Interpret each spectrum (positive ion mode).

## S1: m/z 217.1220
67.054=13 "C5H7+"
95.049=26 "C6H7O+"
107.049=11 "C7H7O+"
133.065=4 "C9H9O+"
135.080=16 "C9H11O+"
147.080=9 "C10H11O+"
161.096=35 "C11H13O+"
171.080=7 "C12H11O+"
175.075=4 "C11H11O2+"
175.112=4 "C12H15O+"
189.091=19 "C12H13O2+"
189.127=17 "C13H17O+"
199.111=8 "C14H15O+"
217.122=100 "C14H17O2+ precursor"
Which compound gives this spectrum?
Ion formula C14H17O2+; adduct and structure open. (p = 0.99). Retention time: 146 s.

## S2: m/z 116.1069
56.910=5
74.060=8 "C3H8NO+"
74.097=100 "C4H12N+"
116.107=88 "C6H14NO+ precursor"
Annotation?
Ion formula C6H14NO+; adduct and structure open. (p = 1.00). Retention time: 213 s.

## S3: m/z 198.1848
55.055=3
57.070=5 "C4H9+"
69.070=3
81.070=5 "C6H9+"
83.086=6 "C6H11+"
93.070=3
95.085=6 "C7H11+"
97.065=3
102.091=9
109.101=3
121.101=3
158.154=100 "C9H20NO+"
163.148=3
198.185=61 "C12H24NO+ precursor"
Best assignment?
Ion formula C12H24NO+; adduct and structure open. (p = 1.00). Retention time: 134 s.

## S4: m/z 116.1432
72.045=3
74.060=4
74.097=100 "C4H12N+"
100.076=7
116.143=87 "C7H18N+ precursor"
Best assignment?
Ion C7H18N+, likely [M+H]+ of C7H17N; structure open. (p = 0.96). Retention time: 256 s.

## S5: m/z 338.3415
57.070=43 "C4H9+"
69.070=58 "C5H9+"
71.086=29 "C5H11+"
81.070=39 "C6H9+"
83.086=68 "C6H11+"
95.085=40 "C7H11+"
97.101=65 "C7H13+"
109.101=25 "C8H13+"
111.117=33 "C8H15+"
121.101=25 "C9H13+"
135.117=34 "C10H15+"
303.304=30 "C22H39+"
321.314=39 "C22H41O+"
338.341=100 "C22H44NO+ precursor"
Identity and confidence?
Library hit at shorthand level: FA 22:1 amide | C22H43NO | [M+H]+. Retention time: 166 s.

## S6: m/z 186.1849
57.070=2
61.011=2
71.086=14 "C5H11+"
75.026=1
79.021=2
88.076=2
93.037=2
95.016=2
102.091=1
116.107=56 "C6H14NO+"
117.110=2
159.117=1
163.115=5
186.185=100 "C11H24NO+ precursor"
Which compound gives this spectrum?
Ion C11H24NO+, likely [M+H]+ of C11H23NO; structure open. (p = 0.98). Retention time: 148 s.
Ranked candidates for C11H23NO [M+H]+: CCC(C)CNC(=O)C(C)C(C)C (in silico) (0.14) | 3-methyl-N-(2-methylbutyl)pentanamide, CCC(C)CNC(=O)CC(C)CC (0.04) | other (0.82)

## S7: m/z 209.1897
57.070=37 "C4H9+"
83.085=20 "C6H11+"
85.101=19 "C6H13+"
95.085=29 "C7H11+"
107.085=17 "C8H11+"
109.101=15 "C8H13+"
111.080=11 "C7H11O+"
121.101=13 "C9H13+"
125.096=32 "C8H13O+"
135.117=30 "C10H15+"
153.091=25
153.127=52 "C10H17O+"
191.179=11 "C14H23+"
209.189=100 "C14H25O+ precursor"
Which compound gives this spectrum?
Ion formula C14H25O+; adduct and structure open. (p = 1.00). Retention time: 146 s.
Ranked candidates for C14H26O2 [M+H-H2O]+: 2,4,7,9-Tetramethyl-5-decyne-4,7-diol, CC(C)CC(C)(O)C#CC(C)(O)CC(C)C (0.21) | other (0.79)

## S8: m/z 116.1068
66.958=3
74.060=4
74.097=100 "C4H12N+"
100.076=6 "C5H10NO+"
116.107=53 "C6H14NO+ precursor"
Best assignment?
Ion formula C6H14NO+; adduct and structure open. Likely class: Carboxylic acids and derivatives. (p = 1.00). Retention time: 245 s.

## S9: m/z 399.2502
55.055=35 "C4H7+"
57.070=87 "C4H9+"
59.050=9 "C3H7O+"
83.086=36 "C6H11+"
98.984=18 "H4O4P+"
101.096=53 "C6H13O+"
125.000=6 "C2H6O4P+"
143.010=18 "C2H8O5P+"
199.073=100 "C6H16O5P+"
200.076=3
296.294=10
299.161=37 "C12H28O6P+"
300.165=2
399.251=7 "C18H40O7P+ precursor"
Identity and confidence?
C18H39O7P, seen as [M+H]+; assigned to Tri(butoxyethyl)phosphate, CCCCOCCOP(=O)(OCCOCCCC)OCCOCCCC. (p = 0.97). Retention time: 155 s.
Ranked candidates for C18H39O7P [M+H]+: Tri(butoxyethyl)phosphate, CCCCOCCOP(=O)(OCCOCCCC)OCCOCCCC (0.97) | other (0.03)

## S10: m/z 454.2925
57.070=14 "C4H9+"
62.060=29 "C2H8NO+"
67.054=4
71.086=7 "C5H11+"
85.101=7 "C6H13+"
95.085=6 "C7H11+"
98.984=4
104.036=3
109.101=4
155.010=6 "C3H8O5P+"
178.972=3
282.278=11 "C18H36NO+"
313.273=100 "C19H37O3+"
314.278=9
Which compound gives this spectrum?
Fragments are those of a lysophosphatidylethanolamine. Mass fits LPE 16:0, C21H44NO7P, as [M+H]+. The spectrum gives chain length, not branching or attachment site. Retention time: 151 s.

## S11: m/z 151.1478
57.070=37 "C4H9+"
67.054=19 "C5H7+"
81.070=26 "C6H9+"
87.004=36
88.004=39
95.049=19
95.085=99 "C7H11+"
97.009=23
109.065=15
109.101=89 "C8H13+"
113.964=17
123.044=23
123.117=33 "C9H15+"
151.148=100 "C11H19+ precursor"
What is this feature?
Ion formula C11H19+; adduct and structure open. (p = 1.00). Retention time: 139 s.

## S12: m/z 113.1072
58.066=84 "C3H8N+"
60.027=4
69.045=10 "C3H5N2+"
72.081=10 "C4H10N+"
83.060=15 "C4H7N2+"
85.076=16 "C4H9N2+"
113.107=100 "C6H13N2+ precursor"
Which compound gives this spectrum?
Ion C6H13N2+, likely [M+H]+ of C6H12N2; structure open. Likely class: Organonitrogen compounds. (p = 0.81). Retention time: 240 s.
Ranked candidates for C6H13N2 [M]+: cyanomethyl-ethyl-dimethylazanium, CC[N+](C)(C)CC#N (0.15) | other (0.85)

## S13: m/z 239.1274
57.070=13 "C4H9+"
59.050=57 "C3H7O+"
67.055=5 "C5H7+"
69.070=4 "C5H9+"
81.070=9 "C6H9+"
95.085=7 "C7H11+"
105.033=100 "C7H5O+"
106.037=4
109.101=7 "C8H13+"
163.075=80 "C10H11O2+"
164.078=5
192.146=8
193.158=6
221.153=7
What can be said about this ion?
Ion C13H19O4+, likely [M+H]+ of C13H18O4; structure open. Likely class: Benzene and substituted derivatives. (p = 0.96). Retention time: 136 s.
Ranked candidates for C13H18O4 [M+H]+: 1-(2-hydroxypropoxy)propan-2-yl benzoate, CC(O)COCC(C)OC(=O)c1ccccc1 (0.10) | other (0.90)

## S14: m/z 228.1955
55.055=19 "C4H7+"
67.054=31 "C5H7+"
69.070=22 "C5H9+"
81.070=44 "C6H9+"
83.086=43 "C6H11+"
93.070=13 "C7H9+"
95.085=100 "C7H11+"
97.101=29 "C7H13+"
109.101=63 "C8H13+"
119.085=16 "C9H11+"
133.101=19 "C10H13+"
147.117=13 "C11H15+"
175.148=62 "C13H19+"
193.158=27 "C13H21O+"
Which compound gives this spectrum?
Ion formula C13H26NO2+; adduct and structure open. (p = 1.00). Retention time: 137 s.

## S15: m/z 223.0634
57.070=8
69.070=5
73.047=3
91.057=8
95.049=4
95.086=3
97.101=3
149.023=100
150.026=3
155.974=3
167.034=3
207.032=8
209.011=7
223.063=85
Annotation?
Not annotated. Retention time: 157 s.

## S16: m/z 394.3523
57.070=60 "C4H9+"
69.070=3
71.086=64 "C5H11+"
85.101=42 "C6H13+"
89.060=100
99.117=5 "C7H15+"
107.070=7 "C4H11O3+"
113.132=3
133.086=51
151.096=6 "C6H15O4+"
177.112=11
195.122=70 "C8H19O5+"
377.326=48 "C21H45O5+"
378.331=4
Which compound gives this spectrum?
Ion C21H48NO5+, likely [M+NH4]+ of C21H44O5; structure open. (p = 0.99). Retention time: 162 s.
Ranked candidates for C21H44O5 [M+NH4]+: 2-[2-[2-(2-tridecoxyethoxy)ethoxy]ethoxy]ethanol, CCCCCCCCCCCCCOCCOCCOCCOCCO (0.30) | 2-[2-[2-[2-(11-methyldodecoxy)ethoxy]ethoxy]ethoxy]ethanol, CC(C)CCCCCCCCCCOCCOCCOCCOCCO (0.05) | other (0.65)

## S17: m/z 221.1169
57.070=53 "C4H9+"
81.070=1
95.049=1
95.086=2
119.049=2
137.096=2
147.044=100 "C9H7O2+"
148.047=5
165.054=56 "C9H9O3+"
165.091=4
166.058=3
171.014=1
203.106=13 "C13H15O2+"
221.116=5 "C13H17O3+ precursor"
What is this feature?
Ion formula C13H17O3+; adduct and structure open. (p = 1.00). Retention time: 149 s.

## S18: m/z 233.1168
69.034=5 "C4H5O+"
91.054=1
95.086=2
117.070=1
121.028=18 "C7H5O2+"
149.060=100 "C9H9O2+"
150.063=5
151.032=2
159.081=1
177.090=3
205.122=67 "C13H17O2+"
206.125=3
215.108=1
233.116=19 "C14H17O3+ precursor"
What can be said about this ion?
Ion formula C14H17O3+; adduct and structure open. Likely class: Organooxygen compounds. (p = 1.00). Retention time: 137 s.

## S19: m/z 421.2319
57.070=1
120.966=1
141.088=3 "C6H14NaO2+"
146.982=47 "C2H5NaO4P+"
164.992=1
203.044=7 "C6H13NaO4P+"
221.055=14 "C6H15NaO5P+"
241.177=1
321.143=33 "C12H27NaO6P+"
322.148=2
421.232=100 "C18H39NaO7P+ precursor"
What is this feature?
Ion C18H39NaO7P+, likely [M+Na]+ of C18H39O7P; structure open. Likely class: Organic phosphoric acids and derivatives. (p = 1.00). Retention time: 155 s.
Ranked candidates for C18H39O7P [M+Na]+: Tri(butoxyethyl)phosphate, CCCCOCCOP(=O)(OCCOCCCC)OCCOCCCC (0.17) | other (0.83)

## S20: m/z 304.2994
57.070=1
58.066=15 "C3H8N+"
91.054=47 "C7H7+"
92.057=1
167.994=1
212.237=24 "C14H30N+"
213.240=1
263.198=1
304.299=100 "C21H38N+ precursor"
Annotation?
Benzododecinium, CCCCCCCCCCCC[N+](C)(C)Cc1ccccc1 or a close isomer (C21H38N, [M]+). (p = 0.97). Retention time: 154 s.
Ranked candidates for C21H38N [M]+: Benzododecinium, CCCCCCCCCCCC[N+](C)(C)Cc1ccccc1 (0.97) | other (0.03)

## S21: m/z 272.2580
57.070=2
70.065=1
71.086=2
86.060=7 "C4H8NO+"
100.076=14 "C5H10NO+"
104.071=1
118.086=2
195.138=1
254.248=100 "C16H32NO+"
255.251=10
272.258=39 "C16H34NO2+ precursor"
Annotation?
Ion C16H34NO2+, likely [M+H]+ of C16H33NO2; structure open. (p = 0.81). Retention time: 141 s.
Ranked candidates for C16H33NO2 [M+H]+: CCCCCCCCCCCCN1CCOC(O)C1 (in silico) (0.11) | other (0.89)

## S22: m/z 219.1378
57.070=5 "C4H9+"
95.085=3 "C7H11+"
109.065=2 "C7H9O+"
121.065=3 "C8H9O+"
135.080=4 "C9H11O+"
137.059=3 "C8H9O2+"
149.096=2 "C10H13O+"
163.075=17 "C10H11O2+"
164.082=2 "C10H12O2+•"
173.132=5 "C13H17+"
177.091=6 "C11H13O2+"
177.127=3 "C12H17O+"
191.143=10 "C13H19O+"
219.138=100 "C14H19O2+ precursor"
Identity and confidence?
Ion formula C14H19O2+; adduct and structure open. (p = 0.99). Retention time: 143 s.

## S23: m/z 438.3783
57.070=44 "C4H9+"
69.070=3
71.086=44 "C5H11+"
85.101=32 "C6H13+"
89.060=100
99.117=5 "C7H15+"
111.117=4
133.086=63
151.096=4
177.112=12
195.123=3
239.149=35 "C10H23O6+"
421.352=24 "C23H49O6+"
422.356=4
Identity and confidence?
Ion C23H52NO6+, likely [M+NH4]+ of C23H48O6; structure open. Likely class: Organooxygen compounds. (p = 0.99). Retention time: 162 s.
Ranked candidates for C23H48O6 [M+NH4]+: 2-[2-[2-[2-(2-tridecoxyethoxy)ethoxy]ethoxy]ethoxy]ethanol, CCCCCCCCCCCCCOCCOCCOCCOCCOCCO (0.30) | other (0.70)

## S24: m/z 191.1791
55.055=6 "C4H7+"
57.070=5 "C4H9+"
69.070=9 "C5H9+"
83.086=19 "C6H11+"
91.054=4 "C7H7+"
93.070=14 "C7H9+"
95.085=6 "C7H11+"
107.085=27 "C8H11+"
109.101=6 "C8H13+"
119.085=12 "C9H11+"
121.101=32 "C9H13+"
135.117=100 "C10H15+"
149.132=15 "C11H17+"
191.179=33 "C14H23+ precursor"
Identity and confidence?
Ion formula C14H23+; adduct and structure open. (p = 1.00). Retention time: 146 s.

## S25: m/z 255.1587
57.070=9 "C4H9+"
95.085=5 "C7H11+"
109.101=17 "C8H13+"
125.096=5 "C8H13O+"
137.096=7 "C9H13O+"
139.075=13 "C8H11O2+"
149.132=12 "C11H17+"
151.148=12 "C11H19+"
167.143=8 "C11H19O+"
191.143=4 "C13H19O+"
193.158=4
195.138=100 "C12H19O2+"
196.141=7
255.159=9 "C14H23O4+ precursor"
Best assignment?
Ion formula C14H23O4+; adduct and structure open. (p = 0.99). Retention time: 138 s.

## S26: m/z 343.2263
57.070=37 "C4H9+"
67.054=50 "C5H7+"
69.070=40 "C5H9+"
81.070=67 "C6H9+"
83.086=25 "C6H11+"
95.016=56
95.085=73 "C7H11+"
105.070=45 "C8H9+"
109.101=67 "C8H13+"
151.148=26 "C11H19+"
195.137=100 "C12H19O2+"
301.139=38
302.144=30
343.225=77 "C22H31O3+ precursor"
Annotation?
Ion formula C22H31O3+; adduct and structure open. (p = 0.98). Retention time: 157 s.

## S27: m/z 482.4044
57.070=36 "C4H9+"
71.086=33 "C5H11+"
73.065=5 "C4H9O+"
85.101=19 "C6H13+"
89.060=100
89.998=4
99.117=5 "C7H15+"
113.132=5 "C8H17+"
119.086=4
133.086=53
177.112=16
283.175=21 "C12H27O7+"
307.749=4
465.378=8 "C25H53O7+"
Best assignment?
Ion C25H56NO7+, likely [M+NH4]+ of C25H52O7; structure open. (p = 0.98). Retention time: 163 s.
Ranked candidates for C25H52O7 [M+NH4]+: CCCCCCCCCCCCCOCCOCCOCCOCCOCCOCCO (0.30) | CC(C)CCCCCCCCCCOCCOCCOCCOCCOCCOCCO (0.11) | other (0.59)

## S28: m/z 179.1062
57.034=62 "C3H5O+"
57.070=8 "C4H9+"
95.085=2
105.070=3 "C8H9+"
119.049=2
123.044=4 "C7H7O2+"
133.065=3 "C9H9O+"
137.096=2
150.027=6
151.029=2
151.075=17 "C9H11O2+"
155.974=2
161.132=2
179.106=100 "C11H15O2+ precursor"
Annotation?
Ion C11H15O2+, likely [M+H]+ of C11H14O2; structure open. (p = 0.92). Retention time: 140 s.
Ranked candidates for C11H14O2 [M+H]+: 1-(4-ethoxyphenyl)propan-1-one, CCOc1ccc(C(=O)CC)cc1 (0.19) | 5-phenylvaleric acid, O=C(O)CCCCc1ccccc1 (0.05) | other (0.76)

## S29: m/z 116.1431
58.066=4 "C3H8N+"
74.060=5
74.097=100 "C4H12N+"
75.100=4
87.016=3
100.076=8
116.143=74 "C7H18N+ precursor"
What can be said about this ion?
Ion C7H18N+, likely [M+H]+ of C7H17N; structure open. (p = 0.95). Retention time: 226 s.

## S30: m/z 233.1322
69.070=4 "C5H9+"
81.070=4 "C6H9+"
83.085=5 "C6H11+"
91.054=44 "C7H7+"
105.070=20 "C8H9+"
117.070=17 "C9H9+"
131.085=4 "C10H11+"
155.085=10 "C12H11+"
178.078=4
191.085=11 "C15H11+"
204.093=4
205.101=9 "C16H13+"
218.109=13 "C17H14+•"
233.132=100 "C18H17+ precursor"
What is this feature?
Ion formula C18H17+; adduct and structure open. (p = 1.00). Retention time: 134 s.

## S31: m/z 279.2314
57.070=19 "C4H9+"
67.054=20 "C5H7+"
81.070=35 "C6H9+"
91.054=23 "C7H7+"
95.049=100 "C6H7O+"
95.085=39 "C7H11+"
105.070=20 "C8H9+"
107.085=13 "C8H11+"
109.065=15 "C7H9O+"
109.101=21 "C8H13+"
121.101=16 "C9H13+"
135.116=12 "C10H15+"
221.190=30 "C15H25O+"
279.231=52 "C18H31O2+ precursor"
What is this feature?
Ion formula C18H31O2+; adduct and structure open. (p = 0.99). Retention time: 147 s.

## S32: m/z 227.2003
69.070=68 "C5H9+"
81.070=27 "C6H9+"
83.086=34 "C6H11+"
85.065=24 "C5H9O+"
95.085=94 "C7H11+"
107.085=33 "C8H11+"
109.101=100 "C8H13+"
121.101=60 "C9H13+"
123.117=44 "C9H15+"
135.117=53
149.132=56 "C11H17+"
151.148=93 "C11H19+"
186.185=18
191.179=69 "C14H23+"
Identity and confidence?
Ion C14H27O2+, likely [M+H]+ of C14H26O2; structure open. (p = 0.96). Retention time: 147 s.

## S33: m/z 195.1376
57.070=100 "C4H9+"
93.070=7 "C7H9+"
95.085=16 "C7H11+"
107.085=7 "C8H11+"
109.101=40 "C8H13+"
111.044=7 "C6H7O2+"
111.080=22 "C7H11O+"
113.964=12
125.096=12 "C8H13O+"
139.039=21
139.075=14 "C8H11O2+"
149.132=26 "C11H17+"
167.143=20 "C11H19O+"
195.137=17 "C12H19O2+ precursor"
Which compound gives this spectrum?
Ion formula C12H19O2+; adduct and structure open. (p = 1.00). Retention time: 139 s.

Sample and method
Instrument: Q Exactive
Sample: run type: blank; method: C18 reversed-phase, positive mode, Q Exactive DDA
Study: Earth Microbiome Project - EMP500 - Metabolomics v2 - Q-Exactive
